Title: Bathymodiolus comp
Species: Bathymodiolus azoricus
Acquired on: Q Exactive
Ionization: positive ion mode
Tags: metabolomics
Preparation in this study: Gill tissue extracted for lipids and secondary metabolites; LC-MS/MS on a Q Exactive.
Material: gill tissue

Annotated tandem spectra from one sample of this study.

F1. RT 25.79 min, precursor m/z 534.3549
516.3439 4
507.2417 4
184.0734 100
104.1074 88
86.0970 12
[M+H]+ of LPC 19:2, C27H52NO7P (rule-based lipid annotation).
Assigned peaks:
m/z 86.0970 C5H12N+
m/z 104.1074 C5H14NO+
m/z 184.0734 C5H15NO4P+

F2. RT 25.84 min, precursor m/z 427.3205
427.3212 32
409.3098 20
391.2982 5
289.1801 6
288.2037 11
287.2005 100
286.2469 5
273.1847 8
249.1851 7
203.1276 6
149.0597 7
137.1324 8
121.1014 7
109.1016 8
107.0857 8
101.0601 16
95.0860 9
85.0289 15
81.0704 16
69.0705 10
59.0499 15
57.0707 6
Ion formula C28H43O3+; adduct and structure open.
Assigned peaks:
m/z 57.0707 C4H9+
m/z 59.0499 C3H7O+
m/z 69.0705 C5H9+
m/z 81.0704 C6H9+
m/z 85.0289 C4H5O2+
m/z 95.0860 C7H11+
m/z 101.0601 C5H9O2+
m/z 107.0857 C8H11+
m/z 109.1016 C8H13+
m/z 121.1014 C9H13+
m/z 137.1324 C10H17+
m/z 149.0597 C9H9O2+
m/z 249.1851 C16H25O2+
m/z 273.1847 C18H25O2+
m/z 287.2005 C19H27O2+
m/z 289.1801 C18H25O3+
m/z 409.3098 C28H41O2+ loss of H2O
m/z 427.3212 C28H43O3+ (precursor)

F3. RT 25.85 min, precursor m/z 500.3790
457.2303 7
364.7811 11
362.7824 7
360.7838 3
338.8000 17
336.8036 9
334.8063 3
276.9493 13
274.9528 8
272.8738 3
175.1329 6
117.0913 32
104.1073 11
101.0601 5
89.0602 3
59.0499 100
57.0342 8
[M+NH4]+ of C24H50O9: PPG (8), CC(O)COC(C)COC(C)COC(C)COC(C)COC(C)COC(C)COC(C)CO, or an isomer much like it. Class: Organooxygen compounds.
Candidates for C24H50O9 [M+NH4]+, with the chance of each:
PPG (8), CC(O)COC(C)COC(C)COC(C)COC(C)COC(C)COC(C)COC(C)CO 0.36
CC(O)COC(C)COC(C)COC(C)COCC(C)OCC(C)OCC(C)OCC(C)O 0.10
other 0.54
Assigned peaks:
m/z 57.0342 C3H5O+
m/z 59.0499 C3H7O+
m/z 101.0601 C5H9O2+
m/z 117.0913 C6H13O2+
m/z 175.1329 C9H19O3+
